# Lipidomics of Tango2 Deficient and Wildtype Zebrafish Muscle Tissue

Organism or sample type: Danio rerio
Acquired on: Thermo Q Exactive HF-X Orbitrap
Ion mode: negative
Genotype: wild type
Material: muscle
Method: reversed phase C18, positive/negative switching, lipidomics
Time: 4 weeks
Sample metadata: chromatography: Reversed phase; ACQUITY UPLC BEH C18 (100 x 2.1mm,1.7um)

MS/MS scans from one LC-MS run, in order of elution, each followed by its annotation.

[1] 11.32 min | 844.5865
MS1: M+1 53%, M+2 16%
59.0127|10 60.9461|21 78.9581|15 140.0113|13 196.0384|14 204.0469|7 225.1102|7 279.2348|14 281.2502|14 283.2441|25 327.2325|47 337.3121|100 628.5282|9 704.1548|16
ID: Fragments are those of a phosphatidylethanolamine. Mass fits PE 22:1_22:6, C49H84NO8P, as [M-H]-.
Peak assignments: 337.3121: C22H41O2- | 327.2325: C15H36O5P- | 283.2441: C21H31- | 281.2502: C18H33O2- | 279.2348: C18H31O2- | 196.0384: C5H11NO5P- | 140.0113: C6H4O4-•

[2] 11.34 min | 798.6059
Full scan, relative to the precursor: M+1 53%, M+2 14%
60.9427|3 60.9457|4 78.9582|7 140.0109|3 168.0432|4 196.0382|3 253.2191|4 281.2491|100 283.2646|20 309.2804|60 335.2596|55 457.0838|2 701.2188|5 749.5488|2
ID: Fragments are those of a phosphatidylethanolamine. Mass fits PE 20:1_20:1, C45H86NO8P, as [M-H]-.
Peak assignments: 335.2596: C21H35O3- | 309.2804: C20H37O2- | 283.2646: C18H35O2- | 281.2491: C18H33O2- | 168.0432: C4H11NO4P-

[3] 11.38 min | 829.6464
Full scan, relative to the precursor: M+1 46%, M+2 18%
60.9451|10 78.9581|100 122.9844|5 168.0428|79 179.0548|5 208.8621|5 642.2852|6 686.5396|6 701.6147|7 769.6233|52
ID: [M+HCOO]- of SM 40:2;O2, C45H89N2O6P (rule-based lipid annotation).
Peak assignments: 769.6233: C44H86N2O6P- | 168.0428: C8H8O4-•

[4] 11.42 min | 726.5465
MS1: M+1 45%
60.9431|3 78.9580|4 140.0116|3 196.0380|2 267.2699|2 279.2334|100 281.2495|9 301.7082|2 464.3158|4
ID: Ion C41H77NO7P-, likely [M-H]- of C41H78NO7P; structure open. (p = 0.98).
Peak assignments: 464.3158: C23H47NO6P- | 281.2495: C18H33O2- | 279.2334: C18H31O2-

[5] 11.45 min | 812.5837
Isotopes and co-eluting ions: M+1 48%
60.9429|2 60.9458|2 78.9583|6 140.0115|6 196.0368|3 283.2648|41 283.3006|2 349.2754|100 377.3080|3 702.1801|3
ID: Ion C45H83NO9P-, likely [M-H]- of C45H84NO9P; structure open. (p = 0.75).
Peak assignments: 349.2754: C22H37O3- | 283.2648: C18H35O2- | 140.0115: C2H7NO4P-
Ranked candidates for C45H84NO9P [M-H]-: CCCCCCCCCCCCCCCCCC(=O)OCC(COP(=O)(O)OCCN)OC(=O)CCCCCCCCCCc1oc(CCCCC)c(C)c1C (in silico) 0.16 | something else 0.84

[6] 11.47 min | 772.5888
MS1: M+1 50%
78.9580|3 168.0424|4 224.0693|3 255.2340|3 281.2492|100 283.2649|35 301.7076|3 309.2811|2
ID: Ion C43H83NO8P-, likely [M-H]- of C43H84NO8P; structure open. (p = 0.99).
Peak assignments: 283.2649: C18H35O2- | 281.2492: C18H33O2-
Ranked candidates for C43H84NO8P [M-H]-: PE-NMe2(18:1(11Z)/18:0), CCCCCCC=CCCCCCCCCCC(=O)OCC(COP(=O)(O)OCCN(C)C)OC(=O)CCCCCCCCCCCCCCCCC 0.07 | CCCCCCCCC=CCCCCCCCC(=O)OC(COC(=O)CCCCCCCCCCCCCCCCC)COP(=O)([O-])OC[N+](C)(C)C 0.04 | something else 0.89

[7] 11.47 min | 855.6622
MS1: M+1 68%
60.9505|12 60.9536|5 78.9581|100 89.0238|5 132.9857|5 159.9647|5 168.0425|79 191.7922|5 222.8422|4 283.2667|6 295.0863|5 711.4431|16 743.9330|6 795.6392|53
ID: Fragments are those of a sphingomyelin. Mass fits SM 42:3;O2, C47H91N2O6P, as [M+HCOO]-.
Peak assignments: 795.6392: C46H88N2O6P- | 295.0863: C13H16N2O4P- | 283.2667: C18H35O2-

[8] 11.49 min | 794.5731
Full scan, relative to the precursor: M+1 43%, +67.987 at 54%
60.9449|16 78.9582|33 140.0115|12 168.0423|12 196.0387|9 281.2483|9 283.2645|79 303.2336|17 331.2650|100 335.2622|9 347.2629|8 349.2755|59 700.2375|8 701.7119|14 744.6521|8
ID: phosphatidylethanolamine; PE 18:0_22:4; C45H82NO8P; [M-H]-.
Peak assignments: 349.2755: C22H37O3- | 335.2622: C21H35O3- | 331.2650: C22H35O2- | 303.2336: C20H31O2- | 283.2645: C18H35O2- | 196.0387: C5H11NO5P- | 140.0115: C6H4O4-•

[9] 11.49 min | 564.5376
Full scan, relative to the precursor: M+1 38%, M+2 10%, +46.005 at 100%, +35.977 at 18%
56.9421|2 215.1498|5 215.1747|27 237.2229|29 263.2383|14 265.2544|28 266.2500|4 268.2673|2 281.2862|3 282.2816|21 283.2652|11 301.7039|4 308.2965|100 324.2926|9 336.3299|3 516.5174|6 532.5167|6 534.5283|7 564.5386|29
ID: Cer 36:1;O2, C36H71NO3, [M-H]- (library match).
Peak assignments: 564.5386: precursor | 534.5283: C35H68NO2- | 324.2926: C20H38NO2- | 308.2965: C20H38NO- | 283.2652: C18H35O2- | 282.2816: C18H36NO- | 265.2544: C18H33O- | 263.2383: C18H31O- | 237.2229: C16H29O-

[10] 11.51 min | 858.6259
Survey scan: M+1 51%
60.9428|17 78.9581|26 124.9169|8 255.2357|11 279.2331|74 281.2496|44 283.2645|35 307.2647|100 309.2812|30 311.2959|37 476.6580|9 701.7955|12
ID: [M+HCOO]- of PC 38:2, C46H88NO8P. (p = 0.93).
Peak assignments: 311.2959: C20H39O2- | 309.2812: C20H37O2- | 307.2647: C20H35O2- | 283.2645: C18H35O2- | 281.2496: C18H33O2- | 279.2331: C18H31O2-

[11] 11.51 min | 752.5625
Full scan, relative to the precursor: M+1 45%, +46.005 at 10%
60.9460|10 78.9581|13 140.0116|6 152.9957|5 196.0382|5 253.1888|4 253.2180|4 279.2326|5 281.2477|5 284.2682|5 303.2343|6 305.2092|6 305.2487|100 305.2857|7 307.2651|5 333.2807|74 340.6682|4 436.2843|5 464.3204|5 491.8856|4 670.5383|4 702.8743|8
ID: Ion C43H79NO7P-, likely [M-H]- of C43H80NO7P; structure open. Class: Glycerophospholipids. (p = 0.92).
Peak assignments: 436.2843: C21H43NO6P- | 333.2807: C22H37O2- | 307.2651: C20H35O2- | 305.2857: C21H37O- | 305.2487: C20H33O2- | 303.2343: C20H31O2- | 253.2180: C16H29O2- | 196.0382: C5H11NO5P- | 152.9957: C3H6O5P- | 140.0116: C2H7NO4P-

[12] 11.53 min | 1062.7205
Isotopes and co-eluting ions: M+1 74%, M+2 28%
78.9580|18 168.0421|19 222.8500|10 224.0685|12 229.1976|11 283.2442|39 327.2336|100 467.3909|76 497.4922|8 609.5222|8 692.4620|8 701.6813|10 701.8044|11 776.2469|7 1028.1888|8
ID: [M+HCOO]- of PC 54:12, C62H100NO8P. (p = 0.91).
Peak assignments: 327.2336: C22H31O2- | 283.2442: C21H31- | 229.1976: C17H25-

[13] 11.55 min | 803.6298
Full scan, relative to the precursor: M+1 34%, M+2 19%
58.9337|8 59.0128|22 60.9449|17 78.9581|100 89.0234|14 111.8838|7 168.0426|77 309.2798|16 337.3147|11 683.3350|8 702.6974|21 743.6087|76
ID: SM 38:1;O2, C43H87N2O6P, [M+HCOO]-; sphingomyelin by its class-specific fragments.
Peak assignments: 743.6087: C42H84N2O6P- | 168.0426: C8H8O4-•

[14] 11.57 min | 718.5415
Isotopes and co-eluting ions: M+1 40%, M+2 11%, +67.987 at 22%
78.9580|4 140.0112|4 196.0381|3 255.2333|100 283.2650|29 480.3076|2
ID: PE 16:0_18:0, C39H78NO8P, [M-H]-; phosphatidylethanolamine by its class-specific fragments. Branching and the place of the chain on the backbone are not determined.
Peak assignments: 283.2650: C18H35O2- | 255.2333: C16H31O2-

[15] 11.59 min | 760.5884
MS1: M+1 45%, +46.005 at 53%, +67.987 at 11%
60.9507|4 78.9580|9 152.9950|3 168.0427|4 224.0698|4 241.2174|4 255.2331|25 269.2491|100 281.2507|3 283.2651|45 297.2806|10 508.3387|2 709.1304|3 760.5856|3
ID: Ion C42H83NO8P-, likely [M-H]- of C42H84NO8P; structure open. (p = 0.92).
Peak assignments: 760.5856: precursor | 297.2806: C19H37O2- | 283.2651: C18H35O2- | 269.2491: C17H33O2- | 255.2331: C16H31O2- | 241.2174: C15H29O2-

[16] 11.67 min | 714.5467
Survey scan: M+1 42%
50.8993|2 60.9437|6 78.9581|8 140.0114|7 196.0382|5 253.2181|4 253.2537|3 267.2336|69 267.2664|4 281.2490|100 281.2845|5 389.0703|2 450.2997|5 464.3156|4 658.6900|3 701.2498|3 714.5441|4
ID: Ion C40H77NO7P-, likely [M-H]- of C40H78NO7P; structure open. (p = 0.97).
Peak assignments: 714.5441: precursor | 450.2997: C22H45NO6P- | 281.2490: C18H33O2- | 267.2336: C17H31O2- | 253.2181: C16H29O2- | 196.0382: C5H11NO5P-

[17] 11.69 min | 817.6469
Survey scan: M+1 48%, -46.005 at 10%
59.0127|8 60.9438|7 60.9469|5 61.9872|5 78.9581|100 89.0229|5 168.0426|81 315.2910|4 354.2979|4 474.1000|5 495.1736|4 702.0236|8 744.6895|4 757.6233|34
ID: SM 39:1;O2, C44H89N2O6P, [M+HCOO]-; sphingomyelin by its class-specific fragments.
Peak assignments: 757.6233: C43H86N2O6P- | 315.2910: C19H39O3- | 168.0426: C8H8O4-•

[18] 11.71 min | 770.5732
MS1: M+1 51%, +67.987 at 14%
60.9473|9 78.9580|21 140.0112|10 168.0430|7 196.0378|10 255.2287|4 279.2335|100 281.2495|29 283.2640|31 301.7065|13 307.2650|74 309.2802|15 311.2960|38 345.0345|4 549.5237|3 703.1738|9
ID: PE 38:2, C43H82NO8P, [M-H]-; phosphatidylethanolamine by its class-specific fragments.
Peak assignments: 311.2960: C20H39O2- | 309.2802: C20H37O2- | 307.2650: C20H35O2- | 281.2495: C18H33O2- | 279.2335: C18H31O2- | 168.0430: C4H11NO4P-

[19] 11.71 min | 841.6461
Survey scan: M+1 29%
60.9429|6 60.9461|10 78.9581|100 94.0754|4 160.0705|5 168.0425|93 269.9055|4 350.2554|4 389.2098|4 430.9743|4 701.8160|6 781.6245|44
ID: Precursor ion composition C47H90N2O8P-; no structure assigned.
Peak assignments: 781.6245: C45H86N2O6P- | 389.2098: C21H29N2O5-

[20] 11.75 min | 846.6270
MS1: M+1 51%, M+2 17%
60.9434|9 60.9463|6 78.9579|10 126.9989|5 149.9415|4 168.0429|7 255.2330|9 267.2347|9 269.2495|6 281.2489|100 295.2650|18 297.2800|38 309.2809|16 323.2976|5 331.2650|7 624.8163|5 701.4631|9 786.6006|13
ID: Level 3: PC 18:1_19:0 | C45H88NO8P | [M+HCOO]-.
Peak assignments: 331.2650: C22H35O2- | 323.2976: C21H39O2- | 309.2809: C20H37O2- | 297.2800: C19H37O2- | 295.2650: C19H35O2- | 281.2489: C18H33O2- | 269.2495: C17H33O2- | 267.2347: C17H31O2- | 255.2330: C16H31O2- | 168.0429: C4H11NO4P-

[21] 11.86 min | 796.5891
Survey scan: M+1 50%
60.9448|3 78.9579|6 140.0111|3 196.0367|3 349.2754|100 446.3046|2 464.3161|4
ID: Ion C45H83NO8P-, likely [M-H]- of C45H84NO8P; structure open. (p = 0.93).
Peak assignments: 349.2754: C22H37O3-
Ranked candidates for C45H84NO8P [M-H]-: CCCCCCCCCCCCCCCCC=COC(COC(=O)CCCCCCCCCCc1oc(CCCCC)c(C)c1C)COP(=O)(O)OCCN (in silico) 0.09 | CCCCCCCCCCCCCCCCC=COCC(COP(=O)(O)OCCN)OC(=O)CCCCCCCCCCc1oc(CCCCC)c(C)c1C (in silico) 0.04 | something else 0.87

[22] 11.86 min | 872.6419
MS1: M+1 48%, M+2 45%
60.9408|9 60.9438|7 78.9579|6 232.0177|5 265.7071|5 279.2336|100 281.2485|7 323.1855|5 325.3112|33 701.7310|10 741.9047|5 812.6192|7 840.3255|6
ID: Head-group and chain ions give phosphatidylcholine: PC 18:2_21:0, C47H90NO8P, [M+HCOO]-.
Peak assignments: 812.6192: C46H87NO8P- | 279.2336: C18H31O2- | 232.0177: C11H7NO3P-

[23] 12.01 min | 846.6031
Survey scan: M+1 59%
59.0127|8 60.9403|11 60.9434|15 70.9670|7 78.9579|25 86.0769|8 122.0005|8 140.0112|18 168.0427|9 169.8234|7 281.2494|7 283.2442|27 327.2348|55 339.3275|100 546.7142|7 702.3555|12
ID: PE 22:0_22:6, C49H86NO8P, [M-H]-; phosphatidylethanolamine by its class-specific fragments.
Peak assignments: 339.3275: C22H43O2- | 327.2348: C22H31O2- | 283.2442: C21H31- | 281.2494: C18H33O2- | 140.0112: C6H4O4-•

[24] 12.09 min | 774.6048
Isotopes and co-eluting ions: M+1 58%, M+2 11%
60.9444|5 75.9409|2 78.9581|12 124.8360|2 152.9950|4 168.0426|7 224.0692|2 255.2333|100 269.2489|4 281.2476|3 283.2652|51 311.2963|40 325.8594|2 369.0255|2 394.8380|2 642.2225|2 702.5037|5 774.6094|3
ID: Ion C43H85NO8P-, likely [M-H]- of C43H86NO8P; structure open. Class: Glycerophospholipids. (p = 0.90).
Peak assignments: 774.6094: precursor | 311.2963: C20H39O2- | 283.2652: C18H35O2- | 255.2333: C16H31O2-

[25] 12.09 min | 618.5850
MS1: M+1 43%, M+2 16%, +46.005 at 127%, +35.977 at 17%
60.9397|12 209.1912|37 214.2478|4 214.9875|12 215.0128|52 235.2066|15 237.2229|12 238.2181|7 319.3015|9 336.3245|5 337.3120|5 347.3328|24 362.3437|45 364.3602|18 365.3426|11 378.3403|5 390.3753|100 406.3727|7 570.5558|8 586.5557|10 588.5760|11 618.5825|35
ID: Ion C40H76NO3-, likely [M-H]- of C40H77NO3; structure open. (p = 0.94).
Peak assignments: 618.5825: precursor | 588.5760: C39H74NO2- | 390.3753: C26H48NO- | 378.3403: C24H44NO2- | 365.3426: C24H45O2- | 364.3602: C24H46NO- | 362.3437: C24H44NO- | 347.3328: C24H43O- | 337.3120: C22H41O2- | 319.3015: C22H39O- | 238.2181: C15H28NO- | 237.2229: C16H29O- | 209.1912: C14H25O-
